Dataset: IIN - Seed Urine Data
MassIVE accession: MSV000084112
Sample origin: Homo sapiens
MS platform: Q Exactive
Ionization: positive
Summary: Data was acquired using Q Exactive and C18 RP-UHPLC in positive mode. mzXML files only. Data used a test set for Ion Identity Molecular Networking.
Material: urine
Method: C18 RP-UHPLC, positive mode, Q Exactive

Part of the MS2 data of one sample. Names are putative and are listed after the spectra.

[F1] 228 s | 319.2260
61.040 (23), 67.054 (21, C5H7+), 79.054 (16, C6H7+), 81.070 (56, C6H9+), 93.070 (39, C7H9+), 95.086 (43, C7H11+), 107.086 (38, C8H11+), 109.101 (20, C8H13+), 119.086 (22, C9H11+), 121.101 (37, C9H13+), 123.080 (29, C8H11O+), 133.101 (20, C10H13+), 135.117 (72, C10H15+), 145.101 (28, C11H13+), 159.117 (32, C12H15+), 163.112 (42, C11H15O+), 163.148 (62, C12H19+), 164.151 (19), 181.122 (100, C11H17O2+), 187.112 (17, C13H15O+), 187.148 (26, C14H19+), 199.132 (53, C11H19O3+), 201.054 (26), 205.122 (35, C13H17O2+), 219.138 (58, C14H19O2+), 223.133 (50, C13H19O3+ (C7H12 lost)), 241.143 (74), 301.182 (21)
[F2] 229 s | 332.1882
67.055 (15, C5H7+), 81.070 (36, C6H9+), 85.028 (41, C4H5O2+), 91.054 (10, C7H7+), 93.070 (20, C7H9+), 95.085 (36, C7H11+), 107.049 (11, C7H7O+), 107.085 (15, C8H11+), 109.101 (12, C8H13+), 117.070 (11, C9H9+), 119.086 (9, C9H11+), 121.065 (22, C8H9O+), 131.085 (13, C10H11+), 135.080 (22, C9H11O+), 149.059 (10, C9H9O2+), 149.132 (29, C11H17+), 159.117 (21, C12H15+), 173.132 (76, C13H17+), 177.127 (10, C12H17O+), 183.117 (15, C14H15+), 191.143 (43, C13H19O+), 201.127 (48, C14H17O+), 209.154 (28, C13H21O2+), 219.138 (100, C14H19O2+), 237.148 (66, C14H21O3+ (C2H9NOS lost)), 255.159 (87, C14H23O4+ (C2H7NS lost)), 315.161 (34, C16H27O4S+ (NH3 lost)), 332.188 (16, precursor)
[F3] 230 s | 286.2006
60.081 (12, C3H10N+), 69.070 (8, C5H9+), 81.070 (8, C6H9+), 84.044 (10, C4H6NO+), 85.028 (100, C4H5O2+), 87.044 (12, C4H7O2+), 93.070 (6, C7H9+), 95.085 (7, C7H11+), 97.101 (7, C7H13+), 109.101 (6, C8H13+), 129.066 (12), 130.050 (37, C5H8NO3+), 147.076 (10), 227.128 (16, C12H19O4+ (C3H9N lost)), 286.201 (40, precursor)
[F4] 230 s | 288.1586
69.070 (4, C5H9+), 84.081 (4, C5H10N+), 85.028 (9, C4H5O2+), 112.076 (5, C6H10NO+), 137.060 (19, C8H9O2+), 175.075 (5, C11H11O2+), 203.070 (100, C12H11O3+ (C5H11N lost)), 204.074 (7), 288.159 (47, precursor)
[F5] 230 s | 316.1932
67.055 (18, C5H7+), 81.070 (40, C6H9+), 91.054 (18, C7H7+), 93.070 (32, C7H9+), 95.049 (18, C6H7O+), 95.085 (40, C7H11+), 105.070 (27, C8H9+), 107.049 (19, C7H7O+), 107.086 (40, C8H11+), 111.080 (24, C7H11O+), 119.085 (27, C9H11+), 121.101 (29, C9H13+), 133.101 (20, C10H13+), 135.117 (33, C10H15+), 139.075 (18, C8H11O2+), 145.101 (54, C11H13+), 149.059 (32, C9H9O2+), 159.117 (21, C12H15+), 161.132 (45, C12H17+), 175.148 (64, C13H19+), 185.132 (72, C14H17+), 203.143 (61, C14H19O+), 211.115 (24, C12H19OS+), 221.153 (100, C14H21O2+ (C2H9NOS lost)), 239.165 (32, C14H23O3+ (C2H7NS lost)), 271.135 (21, C14H23O3S+ (C2H7N lost)), 299.167 (38, C16H27O3S+ (NH3 lost)), 316.194 (24, precursor)
[F6] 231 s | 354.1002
84.081 (6, C5H10N+), 86.096 (18, C5H12N+), 112.076 (8, C6H10NO+), 123.044 (8, C7H7O2+), 147.044 (6, C9H7O2+), 152.107 (8, C9H14NO+), 161.060 (9, C10H9O2+), 171.044 (5, C11H7O2+), 189.054 (81, C11H9O3+), 190.058 (5), 274.143 (100, C16H20NO3+ (SO3 lost)), 275.147 (9), 354.100 (34, precursor)
[F7] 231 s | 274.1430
69.070 (5, C5H9+), 84.081 (4, C5H10N+), 86.096 (18, C5H12N+), 112.076 (10, C6H10NO+), 123.044 (12, C7H7O2+), 133.065 (5, C9H9O+), 147.044 (9, C9H7O2+), 152.107 (9, C9H14NO+), 161.060 (12, C10H9O2+), 171.044 (7, C11H7O2+), 189.054 (100, C11H9O3+ (C5H11N lost)), 190.058 (6), 274.143 (99, precursor)
[F8] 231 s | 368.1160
112.076 (6, C6H10NO+), 137.060 (17, C8H9O2+), 175.075 (4, C11H11O2+), 203.070 (100, C12H11O3+), 204.073 (5), 288.159 (69, C17H22NO3+ (SO3 lost)), 289.163 (7), 368.116 (14, precursor)
[F9] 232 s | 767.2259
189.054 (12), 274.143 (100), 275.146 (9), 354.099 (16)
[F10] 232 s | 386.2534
60.081 (18, C3H10N+), 81.070 (9, C6H9+), 85.028 (100, C4H5O2+), 95.085 (12, C7H11+), 105.070 (6, C8H9+), 119.085 (5, C9H11+), 133.101 (5, C10H13+), 137.132 (4, C10H17+), 144.102 (7, C7H14NO2+), 147.117 (5, C11H15+), 161.132 (26, C12H17+), 171.117 (6, C13H15+), 179.143 (15, C12H19O+), 189.128 (8, C13H17O+), 207.138 (6, C13H19O2+), 281.175 (9, C16H25O4+), 386.253 (93, precursor)
[F11] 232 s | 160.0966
57.070 (55, C4H9+), 61.040 (24), 68.050 (17, C4H6N+ (C3H8O3 lost)), 71.049 (14, C4H7O+ (C3H7NO2 lost)), 72.081 (54, C4H10N+ (C3H4O3 lost)), 72.937 (10), 76.040 (40, C2H6NO2+ (C5H8O lost)), 85.065 (26, C5H9O+ (C2H5NO2 lost)), 86.060 (19, C4H8NO+ (C3H6O2 lost)), 98.024 (16, C4H4NO2+ (C3H10O lost)), 98.060 (33, C5H8NO+ (C2H6O2 lost)), 99.044 (11, C5H7O2+ (C2H7NO lost)), 100.076 (100, C5H10NO+ (C2H4O2 lost)), 105.070 (11), 113.964 (25), 114.055 (13, C5H8NO2+ (C2H6O lost)), 114.091 (35, C6H12NO+ (CH2O2 lost)), 114.128 (48), 116.997 (14), 117.070 (13), 118.065 (12), 118.086 (12, C5H12NO2+ (C2H2O lost)), 131.974 (12), 132.969 (82), 135.007 (16), 142.086 (55, C7H12NO2+ (H2O lost)), 150.980 (41), 160.097 (41, precursor)
[F12] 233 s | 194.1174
58.065 (17, C3H8N+), 74.931 (3), 91.054 (5, C7H7+), 93.070 (4, C7H9+), 98.987 (5), 105.033 (4, C7H5O+ (C4H11NO lost)), 107.049 (4, C7H7O+ (C4H9NO lost)), 116.997 (8), 133.101 (7, C10H13+ (CH3NO2 lost)), 135.008 (14), 135.044 (54, C8H7O2+ (C3H9N lost)), 135.117 (5, C10H15+ (CHNO2 lost)), 137.071 (6), 152.070 (4, C8H10NO2+ (C3H6 lost)), 152.974 (7), 153.066 (14), 166.086 (4, C9H12NO2+ (C2H4 lost)), 170.943 (9), 170.984 (9), 175.112 (3), 177.030 (2), 177.054 (5), 194.117 (100, precursor)
[F13] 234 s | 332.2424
60.081 (12, C3H10N+), 85.028 (100, C4H5O2+), 103.039 (4, C4H7O3+), 135.117 (4, C10H15+), 145.049 (10, C6H9O4+), 153.127 (6, C10H17O+), 332.243 (59, precursor)
[F14] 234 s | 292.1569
55.055 (8, C4H7+), 67.054 (7, C5H7+), 69.070 (56, C5H9+), 76.022 (8, C2H6NS+), 81.070 (24, C6H9+), 83.085 (10, C6H11+), 84.044 (8, C4H6NO+), 84.081 (8, C5H10N+), 88.039 (8, C3H6NO2+), 93.070 (14, C7H9+), 95.085 (18, C7H11+), 97.065 (20, C6H9O+), 102.091 (8, C5H12NO+), 107.086 (17, C8H11+), 109.101 (9, C8H13+), 111.117 (16, C8H15+), 122.027 (46, C3H8NO2S+), 123.117 (17, C9H15+), 130.050 (35, C5H8NO3+), 135.117 (67, C10H15+), 143.087 (13), 153.127 (100, C10H17O+), 164.037 (19, C5H10NO3S+), 171.138 (20, C10H19O2+), 187.115 (13, C10H19OS+), 202.107 (13, C9H16NO4+ (C4H10S lost)), 275.130 (33, C13H23O4S+ (NH3 lost)), 292.157 (8, precursor)
[F15] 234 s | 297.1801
61.040 (34), 67.055 (10, C5H7+), 81.070 (10, C6H9+), 83.049 (7, C5H7O+), 83.060 (10, C4H7N2+), 84.044 (25, C4H6NO+), 91.054 (6, C7H7+), 93.070 (6, C7H9+), 101.071 (13, C4H9N2O+), 105.070 (6, C8H9+), 107.085 (8, C8H11+), 109.101 (8, C8H13+), 129.066 (25, C5H9N2O2+), 130.050 (100, C5H8NO3+), 133.101 (13, C10H13+), 147.076 (28, C5H11N2O3+), 151.112 (25, C10H15O+), 168.138 (8, C10H18NO+), 243.138 (5), 261.148 (10), 297.182 (11, precursor)
[F16] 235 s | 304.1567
67.055 (11, C5H7+), 71.049 (6, C4H7O+), 81.070 (23, C6H9+), 84.044 (28, C4H6NO+), 88.039 (14, C3H6NO2+), 122.027 (23, C3H8NO2S+), 123.117 (8, C9H15+), 130.050 (100, C5H8NO3+), 157.104 (7, C9H17S+), 164.038 (7, C5H10NO3S+)
[F17] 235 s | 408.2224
81.070 (16, C6H9+), 95.085 (20, C7H11+), 101.060 (4, C5H9O2+), 109.101 (4, C8H13+), 119.086 (12, C9H11+), 133.101 (10, C10H13+), 135.117 (12, C10H15+), 137.132 (31, C10H17+), 141.018 (4, C6H5O4+), 161.132 (63, C12H17+), 179.143 (100, C12H19O+), 180.147 (8), 197.154 (39, C12H21O2+), 215.165 (5, C12H23O3+)
[F18] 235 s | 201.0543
115.054 (64, C9H7+ (C3H2O3 lost)), 116.974 (3), 117.070 (4, C9H9+ (C3O3 lost)), 132.969 (11), 143.049 (47, C10H7O+ (C2H2O2 lost)), 150.980 (5), 159.044 (9, C10H7O2+ (C2H2O lost)), 160.965 (3), 161.060 (3), 171.044 (34, C11H7O2+ (CH2O lost)), 173.060 (12, C11H9O2+ (CO lost)), 178.975 (4), 201.054 (100, precursor)
[F19] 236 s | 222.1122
61.040 (14), 91.054 (13, C7H7+), 93.070 (4, C7H9+), 105.033 (11, C7H5O+), 105.070 (4, C8H9+), 116.997 (5), 119.086 (9, C9H11+), 135.007 (7), 147.080 (100, C10H11O+ (C2H5NO2 lost)), 148.084 (6), 161.132 (5), 163.003 (10), 181.072 (20), 194.092 (29)
[F20] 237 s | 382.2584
57.034 (19, C3H5O+), 60.081 (18, C3H10N+), 75.982 (6), 81.070 (15, C6H9+), 85.028 (50, C4H5O2+), 91.054 (4, C7H7+), 95.086 (10, C7H11+), 97.980 (4), 105.070 (6, C8H9+), 107.085 (4, C8H11+), 114.066 (76), 119.085 (7, C9H11+), 123.117 (4, C9H15+), 125.096 (8, C8H13O+), 144.102 (4, C7H14NO2+), 147.116 (6, C11H15+), 161.133 (9, C12H17+), 171.137 (6, C10H19O2+), 185.133 (5, C14H17+), 301.178 (6), 340.005 (5), 382.259 (100, precursor)
[F21] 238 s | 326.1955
60.081 (5, C3H10N+), 85.028 (100, C4H5O2+), 165.091 (18, C10H13O2+), 183.101 (65, C10H15O3+), 267.122 (20, C14H19O5+ (C3H9N lost)), 326.196 (29, precursor)
[F22] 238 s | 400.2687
60.081 (16, C3H10N+), 67.055 (4, C5H7+), 69.070 (5, C5H9+), 71.086 (12, C5H11+), 81.070 (15, C6H9+), 85.028 (40, C4H5O2+), 85.065 (4, C5H9O+), 93.070 (8, C7H9+), 95.086 (21, C7H11+), 99.080 (12, C6H11O+), 105.070 (5, C8H9+), 107.085 (5, C8H11+), 109.101 (10, C8H13+), 111.044 (4, C6H7O2+), 119.085 (12, C9H11+), 121.101 (10, C9H13+), 129.054 (3, C6H9O3+), 133.101 (10, C10H13+), 135.117 (11, C10H15+), 147.117 (4, C11H15+), 161.132 (16, C12H17+), 179.143 (4, C12H19O+), 197.153 (11, C12H21O2+), 221.154 (3, C14H21O2+), 239.091 (11), 274.144 (4), 323.186 (3, C18H27O5+ (C3H11NO lost)), 400.269 (100, precursor)

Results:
F1 (319.2260): Composition C20H31O3+; not identified further.
F2 (332.1882): Composition C16H30NO4S+; not identified further.
F3 (286.2006): acylcarnitine; CAR 8:1; C15H27NO4; [M+H]+. Double-bond position and branching are not determined.
F4 (288.1586): Composition C17H22NO3+; not identified further.
F5 (316.1932): Best ion formula, uncertain: C16H30NO3S+. Confidence 0.81.
F6 (354.1002): C16H20NO6S+; most likely C16H19NO6S as [M+H]+. No structure assigned. Confidence 0.99.
Possible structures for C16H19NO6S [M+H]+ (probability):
- O=C(C=CC=Cc1ccc(O)c(OS(=O)(=O)O)c1)N1CCCCC1 (in silico) (0.08)
- O=C(C=CC=Cc1ccc(OS(=O)(=O)O)c(O)c1)N1CCCCC1 (in silico) (0.07)
- other (0.85)
F7 (274.1430): Composition C16H20NO3+; not identified further. Class: Piperidines. Confidence 1.00.
F8 (368.1160): C17H22NO6S+; most likely C17H21NO6S as [M+H]+. No structure assigned. Confidence 0.99.
Possible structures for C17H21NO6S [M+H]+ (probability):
- COc1cc(C=CC=CC(=O)N2CCCCC2)ccc1OS(=O)(=O)O (in silico) (0.21)
- other (0.79)
F9 (767.2259): Unassigned.
F10 (386.2534): acylcarnitine; CAR 13:2;O2; C20H35NO6; [M+H]+.
F11 (160.0966): C7H14NO3+; most likely C7H13NO3 as [M+H]+. No structure assigned. Confidence 0.99.
Possible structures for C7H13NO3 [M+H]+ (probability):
- Gly-C5:0, CCCCC(=O)NCC(=O)O (0.07)
- Isovalerylglycine, CC(C)CC(=O)NCC(=O)O (0.04)
- 2-methylbutyrylglycine, CCC(C)C(=O)NCC(=O)O (0.03)
- other (0.86)
F12 (194.1174): Composition C11H16NO2+; not identified further.
F13 (332.2424): [M+H]+ of CAR 10:0;O, C17H33NO5 (rule-based lipid annotation).
F14 (292.1569): C13H26NO4S+; most likely C13H25NO4S as [M+H]+. No structure assigned.
Possible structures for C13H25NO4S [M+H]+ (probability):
- CCCCCCCC(CC(=O)O)SCC(N)C(=O)O (in silico) (0.17)
- other (0.83)
F15 (297.1801): C15H25N2O4+; most likely C15H24N2O4 as [M+H]+. No structure assigned. Class: Carboxylic acids and derivatives. Confidence 0.72.
F16 (304.1567): Level 4: C14H25NO4S | [M+H]+.
F17 (408.2224): C18H34NO9+; most likely C18H30O9 as [M+NH4]+. No structure assigned. Confidence 0.96.
F18 (201.0543): Composition C12H9O3+; not identified further.
Possible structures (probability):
- Piperic Acid, O=C(O)C=CC=Cc1ccc2c(c1)OCO2 as [M+H-H2O]+ (0.30)
- 4-(1,3-benzodioxol-5-ylmethylidene)cyclobut-2-en-1-one, O=C1C=CC1=Cc1ccc2c(c1)OCO2 as [M+H]+ (0.06)
- other (0.64)
F19 (222.1122): Composition C12H16NO3+; not identified further. Confidence 0.99.
F20 (382.2584): Fragments are those of a acylcarnitine. Mass fits CAR 14:3;O, C21H35NO5, as [M+H]+.
F21 (326.1955): Fragments are those of a acylcarnitine. Mass fits CAR 10:3;O, C17H27NO5, as [M+H]+.
F22 (400.2687): [M+H]+ of CAR 14:2;O2, C21H37NO6 (rule-based lipid annotation).
